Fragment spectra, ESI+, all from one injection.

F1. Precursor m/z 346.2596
strong (>30%): 67.054 [C5H7+] 74.096 81.070 [C6H9+] 85.065 [C5H9O+] 93.070 [C7H9+] 95.086 [C7H11+] 97.065 [C6H9O+] 101.060 [C5H9O2+] 109.101 [C8H13+] 113.060 [C6H9O2+] 121.101 [C9H13+] 123.117 [C9H15+] 125.096 [C8H13O+] 131.070 [C6H11O3+] 275.201 [C18H27O2+ loss of H9NO3] 293.211 [C18H29O3+ loss of 2 H2O + NH3]
medium (5-30%): 69.070 [C5H9+] 99.044 [C5H7O2+] 107.086 [C8H11+] 111.081 [C7H11O+] 123.080 [C8H11O+] 149.133 [C11H17+]
ID: Composition C18H36NO5+; not identified further. It comes off at 5.4 min.

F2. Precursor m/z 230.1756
strong (>30%): 195.138 [C12H19O2+ loss of H2O + NH3]
medium (5-30%): 109.102 [C8H13+] 121.101 [C9H13+] 137.096 [C9H13O+ loss of C3H11NO2] 149.133 [C11H17+ loss of CH7NO3] 177.127 [C12H17O+ loss of 2 H2O + NH3] 213.148 [C12H21O3+ loss of NH3]
weak (<5%): 111.081 [C7H11O+] 119.086 [C9H11+] 135.117 [C10H15+ loss of C2H9NO3] 153.127 [C10H17O+ loss of C2H7NO2] 167.143 [C11H19O+ loss of CH5NO2]
ID: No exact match. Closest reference: 2-((1S)-1-Hydroxypentyl)-4-methoxy-2,3-dihydropyran-6-one, CCCCC(O)C1CC(OC)=CC(=O)O1 ([M+NH4]+ 232.1543), shifted by -1.9793 (+CH2 -O). Ion C12H24NO3+, neutral C12H20O3. The link is tentative. It comes off at 5.2 min.

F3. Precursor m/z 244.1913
strong (>30%): 226.180 [C13H24NO2+ loss of H2O]
medium (5-30%): 81.070 [C6H9+] 83.086 [C6H11+] 95.086 [C7H11+] 163.148 [C12H19+ loss of CH7NO3] 180.175 [C12H22N+ loss of CH2O2 + H2O] 181.159 [C12H21O+ loss of CH5NO2] 198.185 [C12H24NO+ loss of CH2O2]
weak (<5%): 97.102 [C7H13+] 107.086 [C8H11+] 121.101 173.132 208.169
ID: Ion C13H26NO3+, likely [M+H]+ of C13H25NO3; structure open. Class: Fatty Acyls. It comes off at 5.2 min.
Possible structures for C13H25NO3 [M+H]+ (probability): 13-amino-13-oxotridecanoic acid, NC(=O)CCCCCCCCCCCC(=O)O (in silico) (0.21); none of these (0.79)

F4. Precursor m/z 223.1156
strong (>30%): 163.058 [C10H11S+ loss of C3H8O] 172.125 [C13H16+•] 177.073 [C11H13S+ loss of C2H6O] 182.126 223.115 [C13H19OS+ precursor]
medium (5-30%): 81.070 [C6H9+] 95.086 [C7H11+] 107.086 [C8H11+] 109.101 [C8H13+] 121.101 [C9H13+] 123.081 [C8H11O+] 140.961 151.058 [C9H11S+ loss of C4H8O] 158.972 176.065 [C11H12S+•] 181.122 205.105 [C13H17S+ loss of H2O] 205.159
weak (<5%): 73.065 [C4H9O+] 147.117 [C11H15+ loss of C2H4OS] 157.102 [C12H13+ loss of CH6OS] 187.148
ID: Composition C13H19OS+; not identified further. It comes off at 5.8 min.

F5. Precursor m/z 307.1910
strong (>30%): 151.075 [C9H11O2+] 207.138 [C13H19O2+] 307.190 [C18H27O4+ precursor]
medium (5-30%): 69.070 [C5H9+] 81.070 [C6H9+] 93.070 [C7H9+] 95.086 [C7H11+] 99.044 [C5H7O2+] 107.086 [C8H11+] 109.065 [C7H9O+] 109.101 [C8H13+] 119.086 [C9H11+] 121.101 [C9H13+] 123.081 [C8H11O+] 123.117 [C9H15+] 135.117 [C10H15+] 161.096 [C11H13O+] 189.127 [C13H17O+] 213.127 [C15H17O+ loss of C3H10O3] 231.138 [C15H19O2+ loss of C3H8O2] 271.169 [C18H23O2+ loss of 2 H2O] 289.180 [C18H25O3+ loss of H2O]
ID: Composition C18H27O4+; not identified further. It comes off at 5.2 min.

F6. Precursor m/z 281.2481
strong (>30%): 71.049 [C4H7O+] 81.070 [C6H9+] 95.086 [C7H11+] 109.101 [C8H13+] 121.101 [C9H13+] 123.117 [C9H15+] 137.132 [C10H17+] 245.226 [C18H29+ loss of 2 H2O] 263.237 [C18H31O+ loss of H2O] 281.247 [C18H33O2+ precursor]
medium (5-30%): 67.054 [C5H7+] 69.070 [C5H9+] 83.086 [C6H11+] 93.070 [C7H9+] 99.081 [C6H11O+] 107.086 [C8H11+] 135.117 [C10H15+] 149.132 [C11H17+] 153.127 [C10H17O+] 163.148 [C12H19+] 177.164 [C13H21+] 189.164
ID: Composition C18H33O2+; not identified further. It comes off at 5.3 min.

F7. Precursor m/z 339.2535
strong (>30%): 339.251 [C20H35O4+ precursor]
medium (5-30%): 69.070 [C5H9+] 71.049 [C4H7O+] 81.070 [C6H9+] 85.065 [C5H9O+] 93.070 [C7H9+] 95.086 [C7H11+] 97.065 [C6H9O+] 107.086 [C8H11+] 109.101 [C8H13+] 111.081 [C7H11O+] 119.086 [C9H11+] 121.101 [C9H13+] 123.117 [C9H15+] 125.096 [C8H13O+] 133.101 [C10H13+] 135.117 [C10H15+] 137.096 [C9H13O+] 147.117 [C11H15+] 189.164 303.232 [C20H31O2+ loss of 2 H2O] 321.242 [C20H33O3+ loss of H2O]
ID: Level 3: related to FA 18:2;O, with +C2H2O (+42.0106 Da). That gives C20H34O4 ([M+H]+). The link is tentative. It comes off at 5.4 min.

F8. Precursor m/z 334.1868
strong (>30%): 69.070 [C5H9+] 97.065 [C6H9O+] 101.060 [C5H9O2+] 113.060 [C6H9O2+]
medium (5-30%): 55.055 [C4H7+] 57.034 [C3H5O+] 59.049 [C3H7O+] 79.054 [C6H7+] 81.070 [C6H9+] 93.070 [C7H9+] 95.086 [C7H11+] 99.044 [C5H7O2+] 109.065 [C7H9O+] 111.044 [C6H7O2+] 111.081 [C7H11O+] 115.076 [C6H11O2+] 123.081 [C8H11O+] 125.060 [C7H9O2+] 131.070 [C6H11O3+] 149.060 [C9H9O2+] 169.086 [C9H13O3+] 171.102 [C9H15O3+]
ID: Composition C15H28NO7+; not identified further. It comes off at 5.2 min.

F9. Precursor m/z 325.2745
strong (>30%): 69.070 81.070 [C6H9+] 93.070 [C7H9+] 95.086 [C7H11+] 107.086 [C8H11+] 109.101 [C8H13+] 121.101 [C9H13+] 123.117 [C9H15+] 135.117 [C10H15+] 149.133 [C11H17+] 161.133 [C12H17+] 307.263 [C20H35O2+ loss of H2O]
medium (5-30%): 71.049 97.065 [C6H9O+] 99.081 [C6H11O+] 105.070 [C8H9+] 119.086 [C9H11+] 133.101 [C10H13+] 139.112 [C9H15O+] 277.253 289.252 [C20H33O+ loss of 2 H2O] 325.271 [C20H37O3+ precursor]
ID: Level 3: related to FA 20:2, with +O (+15.9949 Da). Likely C20H36O3, observed as [M+H]+. Likely change: an extra oxygen (hydroxylated or oxidized form). The formula is firmer than the structure. It comes off at 5.5 min.

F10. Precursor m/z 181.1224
strong (>30%): 181.122 [C11H17O2+ precursor]
medium (5-30%): 107.086 [C8H11+ loss of C3H6O2] 135.117 [C10H15+ loss of CH2O2] 163.112 [C11H15O+ loss of H2O]
weak (<5%): 57.070 59.049 [C3H7O+] 79.054 81.070 [C6H9+] 93.070 [C7H9+ loss of C4H8O2] 95.086 [C7H11+ loss of C4H6O2] 109.101 [C8H13+ loss of C3H4O2] 116.972 119.086 [C9H11+ loss of C2H6O2] 121.101 [C9H13+ loss of C2H4O2] 123.081 [C8H11O+ loss of C3H6O] 125.060 [C7H9O2+ loss of C4H8] 137.132 [C10H17+ loss of CO2] 139.075 [C8H11O2+ loss of C3H6] 139.988 145.101 [C11H13+ loss of 2 H2O] 153.127 [C10H17O+ loss of CO]
ID: Level 2: Dihydroactinidiolide | C11H16O2 | [M+H]+ | O1C(=O)C=C2C(C)(C)CCCC12C Stereochemistry is not determined. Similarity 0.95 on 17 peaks. It comes off at 5.8 min.

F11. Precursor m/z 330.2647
strong (>30%): 129.091 [C7H13O2+] 143.107 [C8H15O2+] 167.143 [C11H19O+] 295.227 [C18H31O3+ loss of H2O + NH3]
medium (5-30%): 71.049 [C4H7O+] 81.070 [C6H9+] 85.065 [C5H9O+] 93.070 [C7H9+] 95.086 [C7H11+] 107.086 [C8H11+] 109.101 [C8H13+] 111.081 [C7H11O+] 121.101 [C9H13+] 125.096 [C8H13O+] 133.101 [C10H13+] 135.117 [C10H15+] 147.117 [C11H15+] 149.133 [C11H17+] 173.132 [C13H17+] 191.143 259.206 [C18H27O+ loss of H9NO3] 277.216 [C18H29O2+ loss of 2 H2O + NH3]
ID: Composition C18H36NO4+; not identified further. It comes off at 5.5 min.

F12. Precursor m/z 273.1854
strong (>30%): 81.070 [C6H9+] 95.086 [C7H11+] 107.086 [C8H11+] 109.101 [C8H13+] 133.101 [C10H13+] 147.117 [C11H15+] 179.107 [C11H15O2+ loss of C7H10] 255.175 [C18H23O+ loss of H2O] 273.185 [C18H25O2+ precursor]
medium (5-30%): 69.070 [C5H9+] 93.070 [C7H9+] 105.070 [C8H9+] 109.065 [C7H9O+] 119.086 [C9H11+] 121.101 [C9H13+] 135.080 [C9H11O+] 135.117 [C10H15+] 161.132 [C12H17+] 189.164 [C14H21+ loss of C4H4O2] 213.164 [C16H21+ loss of C2H4O2] 215.143 [C15H19O+ loss of C3H6O] 217.195 [C16H25+ loss of C2O2]
ID: Composition C18H25O2+; not identified further. It comes off at 5.9 min.

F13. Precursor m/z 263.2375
strong (>30%): 81.070 [C6H9+] 93.070 [C7H9+] 95.086 [C7H11+] 107.086 [C8H11+] 109.101 [C8H13+] 119.086 [C9H11+] 121.101 [C9H13+] 123.117 [C9H15+] 133.101 [C10H13+] 135.117 [C10H15+] 149.133 [C11H17+] 161.132 [C12H17+] 189.164 [C14H21+ loss of C4H10O] 205.195 [C15H25+ loss of C3H6O] 245.227 [C18H29+ loss of H2O] 263.237 [C18H31O+ precursor]
medium (5-30%): 69.070 [C5H9+] 105.070 [C8H9+] 147.117 [C11H15+] 151.112 [C10H15O+] 175.148 [C13H19+ loss of C5H12O] 203.180 [C15H23+ loss of C3H8O]
ID: Composition C18H31O+; not identified further. It comes off at 5.9 min.

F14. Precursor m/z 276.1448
strong (>30%): 69.034 [C4H5O+]
medium (5-30%): 87.044 [C4H7O2+] 155.070 [C8H11O3+]
weak (<5%): 173.081 [C8H13O4+]
ID: Ion C12H22NO6+, likely [M+NH4]+ of C12H18O6; structure open. It comes off at 5.1 min.
Possible structures for C12H18O6 [M+NH4]+ (probability): 3,8,12-trimethyl-1,5,9-trioxacyclododecane-2,6,10-trione, CC1CC(=O)OCC(C)C(=O)OC(C)CC(=O)O1 (0.10); C=C(C)C(=O)OCC(O)C(O)COC(=O)C(=C)C (0.08); 4,8,12-trimethyl-1,5,9-trioxacyclododecane-2,6,10-trione, CC1CC(=O)OC(C)CC(=O)OC(C)CC(=O)O1 (0.08); CC=CC(=O)OCC(O)C(O)COC(=O)C=CC (0.07); 3-[3-[(Z)-but-2-enoyl]oxybutanoyloxy]butanoic acid, CC=CC(=O)OC(C)CC(=O)OC(C)CC(=O)O (0.05); none of these (0.62)

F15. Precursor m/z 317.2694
strong (>30%): 81.070 [C6H9+] 95.086 [C7H11+] 99.081 [C6H11O+] 109.101 [C8H13+] 121.101 [C9H13+] 123.117 [C9H15+] 135.117 [C10H15+] 137.132 [C10H17+] 245.227 [C18H29+ loss of H8O4] 263.237 [C18H31O+ loss of 3 H2O] 281.248 [C18H33O2+ loss of 2 H2O]
medium (5-30%): 69.070 71.049 83.086 [C6H11+] 85.065 [C5H9O+] 93.070 [C7H9+] 107.086 [C8H11+] 149.133 [C11H17+] 163.148 [C12H19+] 175.148 177.164 189.164
ID: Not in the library, but it fragments like 8-hydroxy-8-(3-octyloxiran-2-yl)octanoic acid (CCCCCCCCC1OC1C(O)CCCCCCC(=O)O) offset by +2.0157 = +H2. That gives C18H36O4 ([M+H]+). The formula is firmer than the structure. It comes off at 5.3 min.

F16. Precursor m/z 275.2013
strong (>30%): 275.201 [C18H27O2+ precursor]
medium (5-30%): 81.070 [C6H9+] 93.070 [C7H9+] 95.086 [C7H11+] 105.070 [C8H9+] 107.086 [C8H11+] 109.065 [C7H9O+] 109.101 [C8H13+] 119.086 [C9H11+] 121.101 [C9H13+] 131.086 [C10H11+] 133.101 [C10H13+] 135.080 [C9H11O+] 145.101 [C11H13+] 147.117 [C11H15+] 149.096 [C10H13O+] 159.117 [C12H15+] 171.117 [C13H15+] 189.127 [C13H17O+ loss of C5H10O] 199.148 [C15H19+ loss of C3H8O2] 217.159 [C15H21O+ loss of C3H6O] 257.190 [C18H25O+ loss of H2O]
ID: Composition C18H27O2+; not identified further. It comes off at 5.2 min.

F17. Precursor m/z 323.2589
strong (>30%): 69.070 [C5H9+] 71.049 [C4H7O+] 81.070 [C6H9+] 85.065 [C5H9O+] 93.070 [C7H9+] 95.086 [C7H11+] 105.070 [C8H9+] 107.086 [C8H11+] 109.101 [C8H13+] 111.081 [C7H11O+] 119.086 [C9H11+] 121.101 [C9H13+] 123.117 [C9H15+] 125.096 [C8H13O+] 133.101 [C10H13+] 135.117 [C10H15+] 147.117 [C11H15+] 149.133 [C11H17+] 305.247 [C20H33O2+ loss of H2O]
medium (5-30%): 97.065 [C6H9O+] 201.164 223.169 [C14H23O2+]
ID: Composition C20H35O3+; not identified further. It comes off at 5.6 min.

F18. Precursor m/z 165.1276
strong (>30%): 95.049 [C6H7O+ loss of C5H10] 165.127 [C11H17O+ precursor]
medium (5-30%): 107.086 [C8H11+ loss of C3H6O] 109.065 [C7H9O+ loss of C4H8] 147.117 [C11H15+ loss of H2O]
weak (<5%): 81.070 [C6H9+ loss of C5H8O] 83.086 95.086 [C7H11+ loss of C4H6O] 105.070 [C8H9+ loss of C3H8O]
ID: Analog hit: Cashmeran | CC1C(C)(C)C2=C(C(=O)CCC2)C1(C)C | [M+H]+ | delta -42.0470 | -C3H6. That gives C11H16O ([M+H]+). The scaffold is a hypothesis. It comes off at 5.3 min.

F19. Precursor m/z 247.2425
strong (>30%): 81.070 [C6H9+] 95.086 [C7H11+] 109.101 [C8H13+] 123.117 [C9H15+] 247.242 [C18H31+ precursor]
medium (5-30%): 57.070 [C4H9+] 67.054 [C5H7+] 69.070 [C5H9+] 83.086 [C6H11+] 93.070 [C7H9+] 97.102 [C7H13+] 107.086 [C8H11+] 121.101 [C9H13+] 135.117 [C10H15+] 137.132 [C10H17+] 149.133 [C11H17+ loss of C7H14] 151.148 [C11H19+ loss of C7H12] 163.148 [C12H19+ loss of C6H12] 165.164 [C12H21+ loss of C6H10] 177.164 [C13H21+ loss of C5H10] 191.179 [C14H23+ loss of C4H8] 230.043
ID: Composition C18H31+; not identified further. It comes off at 5.1 min.

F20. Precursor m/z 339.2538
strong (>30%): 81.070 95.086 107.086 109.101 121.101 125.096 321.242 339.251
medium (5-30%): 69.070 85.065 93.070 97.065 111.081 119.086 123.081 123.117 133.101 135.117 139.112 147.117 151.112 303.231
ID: Not annotated. It comes off at 5.6 min.

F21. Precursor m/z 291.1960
strong (>30%): 69.070 [C5H9+] 81.070 [C6H9+] 93.070 [C7H9+] 95.086 [C7H11+] 107.086 [C8H11+] 109.065 [C7H9O+] 109.101 [C8H13+] 111.081 [C7H11O+] 119.086 [C9H11+] 121.101 [C9H13+] 123.117 [C9H15+] 135.080 [C9H11O+] 145.101 [C11H13+] 163.112 [C11H15O+] 171.117 [C13H15+] 189.127 [C13H17O+] 215.143 [C15H19O+ loss of C3H8O2] 255.175 [C18H23O+ loss of 2 H2O] 273.185 [C18H25O2+ loss of H2O] 291.195 [C18H27O3+ precursor]
medium (5-30%): 137.096 [C9H13O+] 147.117 [C11H15+]
ID: Composition C18H27O3+; not identified further. It comes off at 5.6 min.

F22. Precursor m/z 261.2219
strong (>30%): 81.070 [C6H9+] 93.070 [C7H9+] 95.086 [C7H11+] 107.086 [C8H11+] 109.102 [C8H13+] 119.086 [C9H11+] 121.101 [C9H13+] 147.117 [C11H15+] 175.148 [C13H19+ loss of C5H10O] 187.148 [C14H19+ loss of C4H10O] 203.180 [C15H23+ loss of C3H6O] 243.211 [C18H27+ loss of H2O] 261.222 [C18H29O+ precursor]
medium (5-30%): 85.065 [C5H9O+] 105.070 [C8H9+] 133.101 [C10H13+] 135.117 [C10H15+] 145.101 [C11H13+] 159.117 [C12H15+] 161.133 [C12H17+] 173.133 [C13H17+ loss of C5H12O] 201.164 [C15H21+ loss of C3H8O]
ID: Composition C18H29O+; not identified further. It comes off at 5.8 min.

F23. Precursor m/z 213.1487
strong (>30%): 109.101 [C8H13+] 121.101 137.096 [C9H13O+ loss of C3H8O2] 149.133 177.127 [C12H17O+ loss of 2 H2O] 195.138 [C12H19O2+ loss of H2O]
medium (5-30%): 67.054 [C5H7+] 69.070 [C5H9+] 81.070 [C6H9+] 83.086 [C6H11+] 85.065 [C5H9O+] 93.070 [C7H9+] 95.086 [C7H11+] 107.086 [C8H11+] 111.081 [C7H11O+] 119.086 [C9H11+ loss of C3H10O3] 135.117 [C10H15+ loss of C2H6O3] 153.127 [C10H17O+ loss of C2H4O2] 155.107 [C9H15O2+ loss of C3H6O] 159.117 167.143
weak (<5%): 195.174
ID: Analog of gamma-Decalactone (CCCCCCC1CCC(=O)O1); mass difference +42.0106, +C2H2O. So [M+H]+ of C12H20O3. Treat the relationship as a lead only. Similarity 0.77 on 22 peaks. It comes off at 5.2 min.

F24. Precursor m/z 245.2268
strong (>30%): 245.227 [C18H29+ precursor]
medium (5-30%): 69.070 [C5H9+] 81.070 [C6H9+] 93.070 [C7H9+] 95.086 [C7H11+] 105.070 [C8H9+] 107.086 [C8H11+] 109.102 [C8H13+] 119.086 [C9H11+] 121.101 [C9H13+] 123.117 [C9H15+] 133.101 [C10H13+] 135.117 [C10H15+] 137.133 [C10H17+] 147.117 [C11H15+ loss of C7H14] 149.133 [C11H17+ loss of C7H12] 161.132 [C12H17+ loss of C6H12] 163.148 [C12H19+ loss of C6H10] 175.148 [C13H19+ loss of C5H10] 189.164 [C14H21+ loss of C4H8]
weak (<5%): 83.086 [C6H11+] 203.180 [C15H23+ loss of C3H6]
ID: Composition C18H29+; not identified further. It comes off at 5.3 min.

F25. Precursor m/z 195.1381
strong (>30%): 121.101 [C9H13+ loss of C3H6O2] 137.096 [C9H13O+ loss of C3H6O] 195.138 [C12H19O2+ precursor]
medium (5-30%): 85.065 [C5H9O+] 93.070 [C7H9+] 107.086 [C8H11+ loss of C4H8O2] 109.101 [C8H13+ loss of C4H6O2] 109.959 111.081 [C7H11O+ loss of C5H8O] 119.086 [C9H11+ loss of C3H8O2] 135.117 [C10H15+ loss of C2H4O2] 149.133 [C11H17+ loss of CH2O2] 159.117 [C12H15+ loss of 2 H2O] 177.127 [C12H17O+ loss of H2O]
weak (<5%): 69.070 72.081 95.086 [C7H11+] 153.127 [C10H17O+ loss of C2H2O]
ID: Composition C12H19O2+; not identified further. It comes off at 5.2 min.

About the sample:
Study organism: Cyanobacteria
Instrument: Q Exactive
Study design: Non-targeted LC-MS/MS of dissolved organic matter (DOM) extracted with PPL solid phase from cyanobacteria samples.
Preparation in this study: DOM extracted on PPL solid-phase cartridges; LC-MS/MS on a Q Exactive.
Material: dissolved organic matter PPL extract
Extract: PPL solid phase extraction
Study: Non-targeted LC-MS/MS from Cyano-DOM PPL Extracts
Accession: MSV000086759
